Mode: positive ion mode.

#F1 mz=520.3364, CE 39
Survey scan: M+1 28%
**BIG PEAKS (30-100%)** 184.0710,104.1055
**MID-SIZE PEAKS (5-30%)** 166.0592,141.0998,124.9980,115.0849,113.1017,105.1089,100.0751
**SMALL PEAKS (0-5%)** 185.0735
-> Lipid: LPC 18:2 (C26H50NO7P, [M+H]+). The chain is known only by its carbons and double bonds. tR 5.3 min.
Assigned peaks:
  m/z 100.0751 C5H10NO+
  m/z 104.1055 C5H14NO+
  m/z 124.9980 C2H6O4P+
  m/z 184.0710 C5H15NO4P+

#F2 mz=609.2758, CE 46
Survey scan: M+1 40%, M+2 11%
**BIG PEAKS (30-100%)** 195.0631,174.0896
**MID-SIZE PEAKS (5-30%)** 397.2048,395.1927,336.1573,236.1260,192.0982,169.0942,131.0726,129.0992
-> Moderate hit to Reserpine, COC(=O)C1C2CC3c4[nH]c5cc(OC)ccc5c4CCN3CC2CC(OC(=O)c2cc(OC)c(OC)c(OC)c2)C1OC; C33H40N2O9 as [M+H]+. The formula is firmer than the structure. tR 5.3 min.
Assigned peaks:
  m/z 174.0896 C11H12NO+
  m/z 195.0631 C10H11O4+
  m/z 236.1260 C13H18NO3+
  m/z 336.1573 C21H22NO3+
  m/z 395.1927 C23H27N2O4+

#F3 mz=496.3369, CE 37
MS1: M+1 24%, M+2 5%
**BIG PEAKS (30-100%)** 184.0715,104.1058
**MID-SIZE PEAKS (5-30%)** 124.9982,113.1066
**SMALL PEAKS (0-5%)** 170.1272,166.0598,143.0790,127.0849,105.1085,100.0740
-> Lipid: LPC 16:0 (C24H50NO7P, [M+H]+). tR 5.4 min.
Assigned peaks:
  m/z 104.1058 C5H14NO+
  m/z 124.9982 C2H6O4P+
  m/z 184.0715 C5H15NO4P+

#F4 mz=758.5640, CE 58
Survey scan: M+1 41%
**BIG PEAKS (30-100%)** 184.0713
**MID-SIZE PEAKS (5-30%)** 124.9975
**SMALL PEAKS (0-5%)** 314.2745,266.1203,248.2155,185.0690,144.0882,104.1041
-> Level 3: PC 34:2 | C42H80NO8P | [M+H]+. tR 5.4 min.
Assigned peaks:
  m/z 184.0713 C5H15NO4P+

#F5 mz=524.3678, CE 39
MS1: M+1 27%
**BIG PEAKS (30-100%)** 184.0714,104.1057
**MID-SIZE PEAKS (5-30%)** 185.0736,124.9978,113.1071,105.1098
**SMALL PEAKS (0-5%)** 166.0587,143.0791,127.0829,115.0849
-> LPC 18:0, C26H54NO7P, [M+H]+; lysophosphatidylcholine by its class-specific fragments. tR 5.4 min.
Assigned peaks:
  m/z 104.1057 C5H14NO+
  m/z 124.9978 C2H6O4P+
  m/z 184.0714 C5H15NO4P+

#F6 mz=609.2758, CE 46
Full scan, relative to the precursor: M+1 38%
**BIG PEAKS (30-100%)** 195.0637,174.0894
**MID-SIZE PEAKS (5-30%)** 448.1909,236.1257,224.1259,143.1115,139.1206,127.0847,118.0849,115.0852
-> Tentative: Reserpine (C33H40N2O9, [M+H]+), COC(=O)C1C2CC3c4[nH]c5cc(OC)ccc5c4CCN3CC2CC(OC(=O)c2cc(OC)c(OC)c(OC)c2)C1OC, or a close isomer. tR 5.5 min.
Assigned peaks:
  m/z 174.0894 C11H12NO+
  m/z 195.0637 C10H11O4+
  m/z 224.1259 C12H18NO3+
  m/z 236.1257 C13H18NO3+

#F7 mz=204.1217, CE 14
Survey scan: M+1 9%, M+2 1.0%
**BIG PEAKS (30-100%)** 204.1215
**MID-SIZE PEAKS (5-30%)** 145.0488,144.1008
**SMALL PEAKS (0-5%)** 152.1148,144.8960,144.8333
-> Ion formula C9H18NO4+; adduct and structure open. tR 6.0 min.
Assigned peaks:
  m/z 144.1008 C7H14NO2+
  m/z 145.0488 C6H9O4+
  m/z 204.1215 precursor

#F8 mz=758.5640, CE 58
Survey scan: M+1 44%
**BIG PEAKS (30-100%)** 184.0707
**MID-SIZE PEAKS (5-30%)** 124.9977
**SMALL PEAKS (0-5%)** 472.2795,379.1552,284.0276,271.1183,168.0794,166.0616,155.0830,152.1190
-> Lipid: PC 34:2 (C42H80NO8P, [M+H]+). Sum composition; the individual chains are not resolved. tR 6.5 min.
Assigned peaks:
  m/z 184.0707 C5H15NO4P+

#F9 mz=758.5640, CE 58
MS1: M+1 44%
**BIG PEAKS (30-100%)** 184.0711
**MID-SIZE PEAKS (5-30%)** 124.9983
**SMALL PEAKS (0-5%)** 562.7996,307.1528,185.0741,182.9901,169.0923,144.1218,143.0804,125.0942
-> phosphatidylcholine; PC 34:2; C42H80NO8P; [M+H]+. tR 6.7 min.
Assigned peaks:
  m/z 124.9983 C2H6O4P+
  m/z 184.0711 C5H15NO4P+

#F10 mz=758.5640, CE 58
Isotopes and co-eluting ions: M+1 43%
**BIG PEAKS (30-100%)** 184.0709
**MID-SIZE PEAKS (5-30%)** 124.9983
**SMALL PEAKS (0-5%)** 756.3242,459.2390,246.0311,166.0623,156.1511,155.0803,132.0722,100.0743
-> Fragments are those of a phosphatidylcholine. Mass fits PC 34:2, C42H80NO8P, as [M+H]+. tR 6.8 min.
Assigned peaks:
  m/z 124.9983 C2H6O4P+
  m/z 184.0709 C5H15NO4P+

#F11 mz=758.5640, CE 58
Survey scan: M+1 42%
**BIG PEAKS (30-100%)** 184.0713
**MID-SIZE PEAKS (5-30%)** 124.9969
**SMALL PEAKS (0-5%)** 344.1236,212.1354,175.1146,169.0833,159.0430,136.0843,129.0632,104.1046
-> Lipid: PC 34:2 (C42H80NO8P, [M+H]+). Sum composition; the individual chains are not resolved. tR 7.0 min.
Assigned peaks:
  m/z 184.0713 C5H15NO4P+

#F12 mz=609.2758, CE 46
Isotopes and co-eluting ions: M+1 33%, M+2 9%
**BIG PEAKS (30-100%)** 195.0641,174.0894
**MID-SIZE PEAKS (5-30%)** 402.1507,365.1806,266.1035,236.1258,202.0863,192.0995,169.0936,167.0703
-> [M+H]+ of C33H40N2O9. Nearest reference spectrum Reserpine, COC(=O)C1C2CC3c4[nH]c5cc(OC)ccc5c4CCN3CC2CC(OC(=O)c2cc(OC)c(OC)c(OC)c2)C1OC; the fit is partial, so an isomer is as likely. tR 7.0 min.
Assigned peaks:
  m/z 174.0894 C11H12NO+
  m/z 192.0995 C11H14NO2+
  m/z 195.0641 C10H11O4+
  m/z 236.1258 C13H18NO3+

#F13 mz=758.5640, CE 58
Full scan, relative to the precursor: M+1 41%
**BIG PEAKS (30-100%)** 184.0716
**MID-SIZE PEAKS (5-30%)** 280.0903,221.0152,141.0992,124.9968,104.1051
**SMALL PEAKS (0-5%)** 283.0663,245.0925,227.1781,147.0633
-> Level 3: PC 34:2 | C42H80NO8P | [M+H]+. tR 7.2 min.
Assigned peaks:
  m/z 104.1051 C5H14NO+
  m/z 184.0716 C5H15NO4P+

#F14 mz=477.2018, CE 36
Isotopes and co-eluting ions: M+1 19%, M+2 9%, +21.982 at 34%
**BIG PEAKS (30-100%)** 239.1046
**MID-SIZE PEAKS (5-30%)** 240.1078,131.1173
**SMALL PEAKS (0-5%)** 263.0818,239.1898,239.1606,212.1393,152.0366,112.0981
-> Ion formula C16H37N4O8S2+; adduct and structure open. tR 7.5 min.
Assigned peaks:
  m/z 131.1173 C6H15N2O+

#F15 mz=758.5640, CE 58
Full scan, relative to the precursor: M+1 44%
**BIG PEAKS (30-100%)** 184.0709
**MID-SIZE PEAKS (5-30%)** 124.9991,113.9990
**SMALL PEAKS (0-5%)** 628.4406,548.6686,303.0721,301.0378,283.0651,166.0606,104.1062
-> Lipid: PC 34:2 (C42H80NO8P, [M+H]+). tR 7.6 min.
Assigned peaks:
  m/z 124.9991 C2H6O4P+
  m/z 184.0709 C5H15NO4P+

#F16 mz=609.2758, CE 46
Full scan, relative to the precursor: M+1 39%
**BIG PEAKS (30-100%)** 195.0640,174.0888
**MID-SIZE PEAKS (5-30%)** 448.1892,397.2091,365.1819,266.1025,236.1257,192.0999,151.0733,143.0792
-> [M+H]+ of C33H40N2O9: Reserpine, COC(=O)C1C2CC3c4[nH]c5cc(OC)ccc5c4CCN3CC2CC(OC(=O)c2cc(OC)c(OC)c(OC)c2)C1OC, or an isomer much like it. tR 7.7 min.
Chance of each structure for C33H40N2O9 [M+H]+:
  Reserpine, COC(=O)C1C2CC3c4[nH]c5cc(OC)ccc5c4CCN3CC2CC(OC(=O)c2cc(OC)c(OC)c(OC)c2)C1OC (44%)
  Methoserpidine, COC(=O)C1C2CC3c4[nH]c5ccc(OC)cc5c4CCN3CC2CC(OC(=O)c2cc(OC)c(OC)c(OC)c2)C1OC (9%)
  none of these (47%)
Assigned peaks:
  m/z 151.0733 C9H11O2+
  m/z 174.0888 C11H12NO+
  m/z 192.0999 C11H14NO2+
  m/z 195.0640 C10H11O4+
  m/z 236.1257 C13H18NO3+
  m/z 266.1025 C16H14N2O2+•
  m/z 365.1819 C22H25N2O3+
  m/z 397.2091 C23H29N2O4+

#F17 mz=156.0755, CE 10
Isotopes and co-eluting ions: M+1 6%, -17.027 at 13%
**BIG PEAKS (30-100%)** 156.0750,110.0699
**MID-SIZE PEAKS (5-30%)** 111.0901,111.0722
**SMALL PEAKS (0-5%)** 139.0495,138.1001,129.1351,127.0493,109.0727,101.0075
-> histidine, NC(Cc1c[nH]cn1)C(=O)O; C6H9N3O2, [M+H]+. No standard was run. Likely class: Carboxylic acids and derivatives. tR 7.7 min.
Chance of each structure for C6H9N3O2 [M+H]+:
  histidine, NC(Cc1c[nH]cn1)C(=O)O (91%)
  none of these (9%)
Assigned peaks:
  m/z 110.0699 C5H8N3+ histidine immonium
  m/z 156.0750 precursor

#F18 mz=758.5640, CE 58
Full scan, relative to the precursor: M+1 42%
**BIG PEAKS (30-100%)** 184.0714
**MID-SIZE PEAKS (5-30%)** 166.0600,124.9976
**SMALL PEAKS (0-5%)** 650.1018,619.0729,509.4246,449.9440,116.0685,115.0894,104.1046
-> phosphatidylcholine; PC 34:2; C42H80NO8P; [M+H]+. Only the total of carbons and double bonds is known. tR 7.8 min.
Assigned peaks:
  m/z 184.0714 C5H15NO4P+

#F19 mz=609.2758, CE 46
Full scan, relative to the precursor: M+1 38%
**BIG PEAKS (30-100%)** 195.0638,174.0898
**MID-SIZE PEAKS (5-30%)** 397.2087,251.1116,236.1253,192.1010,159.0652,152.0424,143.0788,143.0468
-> [M+H]+ of C33H40N2O9: Reserpine, COC(=O)C1C2CC3c4[nH]c5cc(OC)ccc5c4CCN3CC2CC(OC(=O)c2cc(OC)c(OC)c(OC)c2)C1OC, or an isomer much like it. Likely class: Corynanthean-type alkaloids. tR 7.9 min.
Chance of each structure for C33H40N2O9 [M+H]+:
  Reserpine, COC(=O)C1C2CC3c4[nH]c5cc(OC)ccc5c4CCN3CC2CC(OC(=O)c2cc(OC)c(OC)c(OC)c2)C1OC (44%)
  Methoserpidine, COC(=O)C1C2CC3c4[nH]c5ccc(OC)cc5c4CCN3CC2CC(OC(=O)c2cc(OC)c(OC)c(OC)c2)C1OC (9%)
  none of these (47%)
Assigned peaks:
  m/z 174.0898 C11H12NO+
  m/z 192.1010 C11H14NO2+
  m/z 195.0638 C10H11O4+
  m/z 236.1253 C13H18NO3+
  m/z 397.2087 C23H29N2O4+

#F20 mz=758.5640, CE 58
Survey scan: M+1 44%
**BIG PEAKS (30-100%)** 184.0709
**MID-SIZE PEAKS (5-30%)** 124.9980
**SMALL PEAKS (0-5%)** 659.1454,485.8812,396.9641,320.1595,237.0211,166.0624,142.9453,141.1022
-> Lipid: PC 34:2 (C42H80NO8P, [M+H]+). Only the total of carbons and double bonds is known. tR 8.0 min.
Assigned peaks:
  m/z 124.9980 C2H6O4P+
  m/z 184.0709 C5H15NO4P+

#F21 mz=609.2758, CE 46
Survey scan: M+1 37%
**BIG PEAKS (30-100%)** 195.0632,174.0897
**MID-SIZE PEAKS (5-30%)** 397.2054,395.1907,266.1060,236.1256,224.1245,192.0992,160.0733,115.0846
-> [M+H]+ of C33H40N2O9: Reserpine, COC(=O)C1C2CC3c4[nH]c5cc(OC)ccc5c4CCN3CC2CC(OC(=O)c2cc(OC)c(OC)c(OC)c2)C1OC, or an isomer much like it. tR 8.0 min.
Chance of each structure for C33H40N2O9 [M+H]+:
  Reserpine, COC(=O)C1C2CC3c4[nH]c5cc(OC)ccc5c4CCN3CC2CC(OC(=O)c2cc(OC)c(OC)c(OC)c2)C1OC (44%)
  Methoserpidine, COC(=O)C1C2CC3c4[nH]c5ccc(OC)cc5c4CCN3CC2CC(OC(=O)c2cc(OC)c(OC)c(OC)c2)C1OC (9%)
  none of these (47%)
Assigned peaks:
  m/z 115.0846 C5H11N2O+
  m/z 160.0733 C10H10NO+
  m/z 174.0897 C11H12NO+
  m/z 192.0992 C11H14NO2+
  m/z 195.0632 C10H11O4+
  m/z 236.1256 C13H18NO3+

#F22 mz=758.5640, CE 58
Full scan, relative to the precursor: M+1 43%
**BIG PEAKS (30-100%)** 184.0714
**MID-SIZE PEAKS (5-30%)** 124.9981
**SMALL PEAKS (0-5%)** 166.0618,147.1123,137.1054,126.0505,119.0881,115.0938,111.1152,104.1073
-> [M+H]+ of PC 34:2, C42H80NO8P (rule-based lipid annotation). Only the total of carbons and double bonds is known. tR 8.2 min.
Assigned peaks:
  m/z 124.9981 C2H6O4P+
  m/z 166.0618 C5H13NO3P+
  m/z 184.0714 C5H15NO4P+

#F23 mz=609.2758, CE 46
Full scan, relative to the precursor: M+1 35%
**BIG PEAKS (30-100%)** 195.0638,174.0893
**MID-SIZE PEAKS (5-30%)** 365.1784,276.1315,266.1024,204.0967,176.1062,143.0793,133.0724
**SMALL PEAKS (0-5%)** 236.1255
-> C33H40N2O9, [M+H]+: Reserpine or an isomer (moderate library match). COC(=O)C1C2CC3c4[nH]c5cc(OC)ccc5c4CCN3CC2CC(OC(=O)c2cc(OC)c(OC)c(OC)c2)C1OC. tR 8.2 min.
Assigned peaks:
  m/z 174.0893 C11H12NO+
  m/z 176.1062 C11H14NO+
  m/z 195.0638 C10H11O4+
  m/z 236.1255 C13H18NO3+

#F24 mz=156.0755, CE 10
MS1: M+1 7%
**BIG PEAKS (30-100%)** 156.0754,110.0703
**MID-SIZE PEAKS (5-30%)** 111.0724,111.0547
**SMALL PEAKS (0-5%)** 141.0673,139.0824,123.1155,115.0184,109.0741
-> histidine, NC(Cc1c[nH]cn1)C(=O)O; C6H9N3O2, [M+H]+. No standard was run. tR 8.3 min.
Chance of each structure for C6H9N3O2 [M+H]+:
  histidine, NC(Cc1c[nH]cn1)C(=O)O (90%)
  none of these (10%)
Assigned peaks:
  m/z 110.0703 C5H8N3+ histidine immonium
  m/z 111.0547 C5H7N2O+
  m/z 156.0754 precursor

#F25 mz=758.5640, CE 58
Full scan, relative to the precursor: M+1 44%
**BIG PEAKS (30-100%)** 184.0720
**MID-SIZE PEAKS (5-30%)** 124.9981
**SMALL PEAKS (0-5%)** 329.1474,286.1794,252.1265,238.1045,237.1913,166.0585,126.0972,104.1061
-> Fragments are those of a phosphatidylcholine. Mass fits PC 34:2, C42H80NO8P, as [M+H]+. Sum composition; the individual chains are not resolved. tR 8.4 min.
Assigned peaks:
  m/z 104.1061 C5H14NO+
  m/z 124.9981 C2H6O4P+
  m/z 184.0720 C5H15NO4P+

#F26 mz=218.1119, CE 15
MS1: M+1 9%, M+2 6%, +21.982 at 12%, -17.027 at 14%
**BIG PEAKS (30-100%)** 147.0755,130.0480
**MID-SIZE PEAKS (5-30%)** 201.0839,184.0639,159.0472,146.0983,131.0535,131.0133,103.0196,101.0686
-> Likely formula C8H15N3O4 ([M+H]+, ion C8H16N3O4+). tR 8.4 min.
Chance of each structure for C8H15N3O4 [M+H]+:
  Alanyl-l-glutamine, CC(N)C(=O)NC(CCC(N)=O)C(=O)O (45%)
  none of these (55%)
Assigned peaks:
  m/z 130.0480 C5H8NO3+
  m/z 147.0755 C5H11N2O3+

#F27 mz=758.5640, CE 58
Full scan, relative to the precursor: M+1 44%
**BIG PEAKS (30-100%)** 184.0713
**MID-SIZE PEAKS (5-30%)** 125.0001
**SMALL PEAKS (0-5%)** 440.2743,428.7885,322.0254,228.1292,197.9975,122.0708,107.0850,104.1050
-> phosphatidylcholine; PC 34:2; C42H80NO8P; [M+H]+. Sum composition; the individual chains are not resolved. tR 8.5 min.
Assigned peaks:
  m/z 184.0713 C5H15NO4P+

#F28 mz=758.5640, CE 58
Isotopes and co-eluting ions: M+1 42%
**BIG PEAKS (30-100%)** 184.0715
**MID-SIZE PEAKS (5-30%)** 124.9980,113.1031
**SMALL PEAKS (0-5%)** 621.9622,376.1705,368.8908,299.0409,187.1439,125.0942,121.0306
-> phosphatidylcholine; PC 34:2; C42H80NO8P; [M+H]+. Only the total of carbons and double bonds is known. tR 8.7 min.
Assigned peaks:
  m/z 124.9980 C2H6O4P+
  m/z 184.0715 C5H15NO4P+

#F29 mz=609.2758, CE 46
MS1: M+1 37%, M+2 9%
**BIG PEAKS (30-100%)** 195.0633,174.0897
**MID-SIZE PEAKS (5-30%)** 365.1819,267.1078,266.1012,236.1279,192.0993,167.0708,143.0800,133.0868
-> Level 3: C33H40N2O9 | [M+H]+ | Reserpine or isomer | COC(=O)C1C2CC3c4[nH]c5cc(OC)ccc5c4CCN3CC2CC(OC(=O)c2cc(OC)c(OC)c(OC)c2)C1OC. tR 8.8 min.
Assigned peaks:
  m/z 174.0897 C11H12NO+
  m/z 192.0993 C11H14NO2+
  m/z 195.0633 C10H11O4+
  m/z 236.1279 C16H16N2+•
  m/z 365.1819 C22H25N2O3+

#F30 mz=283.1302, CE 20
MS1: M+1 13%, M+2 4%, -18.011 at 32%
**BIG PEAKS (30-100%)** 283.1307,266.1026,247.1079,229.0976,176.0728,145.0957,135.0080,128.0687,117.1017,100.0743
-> Ion formula C10H23N2O5S+; adduct and structure open. tR 8.9 min.
Assigned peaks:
  m/z 100.0743 C5H10NO+
  m/z 117.1017 C5H13N2O+
  m/z 128.0687 C6H10NO2+
  m/z 145.0957 C6H13N2O2+
  m/z 176.0728 C7H14NO2S+
  m/z 229.0976 C10H17N2O2S+
  m/z 247.1079 C10H19N2O3S+
  m/z 266.1026 C10H20NO5S+
  m/z 283.1307 precursor

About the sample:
Sample origin: Homo sapiens
Mass spectrometer: Agilent 6550 QTOF
This injection: material: follicular fluid; method: HILIC positive mode; fertility status: Control; sample source: Follicular fluid
Project: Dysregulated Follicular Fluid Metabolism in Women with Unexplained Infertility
